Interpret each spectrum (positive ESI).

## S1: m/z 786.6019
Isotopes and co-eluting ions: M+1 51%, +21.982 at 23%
86.0966,34
91.9496,39
184.0740,999 C5H15NO4P+
Interpretation: Fragments are those of a phosphatidylcholine. Mass fits PC 36:2, C44H84NO8P, as [M+H]+. Elutes at 16.1 min. Collision energy 27.5.

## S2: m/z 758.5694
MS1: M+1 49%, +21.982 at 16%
86.0968,37
91.9489,23
184.0740,999 C5H15NO4P+
367.3218,49 C23H43O3+
Interpretation: Lipid: PC 34:2 (C42H80NO8P, [M+H]+). Elutes at 16.1 min. Collision energy 27.5.

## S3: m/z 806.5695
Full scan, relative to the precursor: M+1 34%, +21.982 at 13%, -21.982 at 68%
86.0971,64 C5H12N+
91.9497,159
116.9488,50
184.0739,999 C5H15NO4P+
185.0780,54
186.0795,47
264.2704,115 C18H34N+
406.7191,39
Interpretation: Level 3: PC 38:6 | C46H80NO8P | [M+H]+. Elutes at 16.1 min. Collision energy 27.5.

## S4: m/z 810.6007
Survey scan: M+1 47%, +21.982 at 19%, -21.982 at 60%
57.0340,49 C3H5O+
57.0703,121 C4H9+
71.0858,131 C5H11+
85.1015,91 C6H13+
86.0967,27
91.9494,74
91.9559,41
125.0001,23
146.9827,35
184.0739,999 C5H15NO4P+
357.3510,23
383.8934,23
459.8310,24
540.0404,24
669.6212,32
Interpretation: C46H85NO8P+; most likely C46H84NO8P as [M+H]+. No structure assigned. Class: Glycerophospholipids. Elutes at 16.2 min. Collision energy 27.5.

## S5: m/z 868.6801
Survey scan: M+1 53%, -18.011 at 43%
86.0964,58 C5H12N+
91.9493,146
118.1392,36
184.0740,999 C5H15NO4P+
357.1588,41
868.6742,167 C50H95NO8P+ (precursor)
Interpretation: Level 3: PC 42:3 | C50H94NO8P | [M+H]+. Elutes at 16.2 min. Collision energy 27.5.

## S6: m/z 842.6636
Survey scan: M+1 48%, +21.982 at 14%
86.0966,46 C5H12N+
91.9507,135
182.0907,31
184.0739,999 C5H15NO4P+
195.7822,27
508.6023,37
578.3384,34
Interpretation: Lipid: PC 40:2 (C48H92NO8P, [M+H]+). Elutes at 16.2 min. Collision energy 27.5.

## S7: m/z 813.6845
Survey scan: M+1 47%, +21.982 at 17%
86.0968,33
91.9505,28
184.0740,999 C5H15NO4P+
Interpretation: C47H94N2O6P+; most likely C47H93N2O6P as [M+H]+. No structure assigned. Class: Sphingolipids. Elutes at 16.2 min. Collision energy 27.5.

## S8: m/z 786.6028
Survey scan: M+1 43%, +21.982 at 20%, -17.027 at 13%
86.0968,39
91.9510,61
184.0740,999 C5H15NO4P+
Interpretation: phosphatidylcholine; PC 36:2; C44H84NO8P; [M+H]+. Elutes at 16.5 min. Collision energy 27.5.

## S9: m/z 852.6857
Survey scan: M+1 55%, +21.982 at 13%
86.0966,46 C5H12N+
91.9504,83
167.9801,40
184.0739,999 C5H15NO4P+
379.4576,21
Interpretation: ether phosphatidylcholine; PC O-42:4; C50H94NO7P; [M+H]+. Elutes at 16.5 min. Collision energy 27.5.

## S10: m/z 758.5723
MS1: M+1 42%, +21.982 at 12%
86.0967,52 C5H12N+
91.9521,79
184.0740,999 C5H15NO4P+
339.2900,34
565.1640,22
Interpretation: Lipid: PC 34:2 (C42H80NO8P, [M+H]+). Elutes at 16.5 min. Collision energy 27.5.

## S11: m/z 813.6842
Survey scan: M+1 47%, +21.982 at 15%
86.0970,28
91.9504,43
184.0741,999 C5H15NO4P+
Interpretation: Fragments are those of a sphingomyelin. Mass fits SM 42:2;O2, C47H93N2O6P, as [M+H]+. Sum composition; the individual chains are not resolved. Elutes at 16.6 min. Collision energy 27.5.

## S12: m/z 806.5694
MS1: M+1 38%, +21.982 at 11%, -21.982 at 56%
86.0968,55 C5H12N+
91.9517,201
144.9713,48
164.0089,57
184.0739,999 C5H15NO4P+
Interpretation: [M+H]+ of PC 38:6, C46H80NO8P (rule-based lipid annotation). Elutes at 16.7 min. Collision energy 27.5.

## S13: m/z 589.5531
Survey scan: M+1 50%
57.0340,369 C3H5O+
57.0704,733 C4H9+
58.0342,58
71.0858,999 C5H11+
85.1014,643 C6H13+
88.0962,64
91.9498,280
92.9119,70
226.9088,88
229.1813,92 C13H25O3+
537.5574,73
Interpretation: Ion formula C39H73O3+; adduct and structure open. Elutes at 16.9 min. Collision energy 27.5.

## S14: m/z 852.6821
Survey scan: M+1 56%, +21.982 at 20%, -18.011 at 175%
86.0968,49 C5H12N+
91.9510,101
184.0740,999 C5H15NO4P+
Interpretation: [M+H]+ of PC O-42:4, C50H94NO7P (rule-based lipid annotation). Elutes at 16.9 min. Collision energy 27.5.

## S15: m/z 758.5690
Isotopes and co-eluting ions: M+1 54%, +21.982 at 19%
86.0966,34
91.9474,33
91.9535,53
184.0740,999 C5H15NO4P+
Interpretation: PC 34:2, C42H80NO8P, [M+H]+; phosphatidylcholine by its class-specific fragments. Only the total of carbons and double bonds is known. Elutes at 16.9 min. Collision energy 27.5.

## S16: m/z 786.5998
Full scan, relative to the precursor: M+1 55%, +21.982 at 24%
57.0339,28
57.0703,50 C4H9+
71.0859,83 C5H11+
85.1016,56 C6H13+
86.0967,34
91.9538,47
184.0740,999 C5H15NO4P+
645.6163,31
Interpretation: Level 3: PC 36:2 | C44H84NO8P | [M+H]+. Elutes at 16.9 min. Collision energy 27.5.

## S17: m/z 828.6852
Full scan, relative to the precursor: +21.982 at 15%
86.0968,60 C5H12N+
86.8830,20
91.9535,89
147.1425,26
159.8196,23
184.0740,999 C5H15NO4P+
197.1071,28
262.2531,32
334.0046,27
779.5141,29
Interpretation: Lipid: PC O-40:2 (C48H94NO7P, [M+H]+). Elutes at 17.2 min. Collision energy 27.5.

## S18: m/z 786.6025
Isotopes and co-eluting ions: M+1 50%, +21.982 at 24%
86.0964,23
91.9484,42
91.9543,40
106.9684,21
184.0740,999 C5H15NO4P+
497.9576,24
Interpretation: [M+H]+ of PC 36:2, C44H84NO8P (rule-based lipid annotation). Sum composition; the individual chains are not resolved. Elutes at 17.3 min. Collision energy 27.5.

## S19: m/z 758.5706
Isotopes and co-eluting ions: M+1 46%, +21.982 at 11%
86.0966,51 C5H12N+
90.0338,21
91.9510,106
107.9409,21
184.0741,999 C5H15NO4P+
Interpretation: PC 34:2, C42H80NO8P, [M+H]+; phosphatidylcholine by its class-specific fragments. Elutes at 17.3 min. Collision energy 27.5.

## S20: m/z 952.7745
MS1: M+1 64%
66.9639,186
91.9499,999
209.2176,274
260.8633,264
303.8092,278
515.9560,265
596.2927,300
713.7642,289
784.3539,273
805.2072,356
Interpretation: Unknown. Elutes at 17.3 min. Collision energy 27.5.

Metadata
Species: Mus musculus
Instrument: Thermo Q Exactive Orbitrap
Material: blood plasma
Medium: control diet
Treatment: dimethyl fumarate
Sample metadata: chromatography: Reversed phase; Thermo Acclaim C30 (150 x 2.1mm,3um); sample source: Plasma; diet: ctrl
Study: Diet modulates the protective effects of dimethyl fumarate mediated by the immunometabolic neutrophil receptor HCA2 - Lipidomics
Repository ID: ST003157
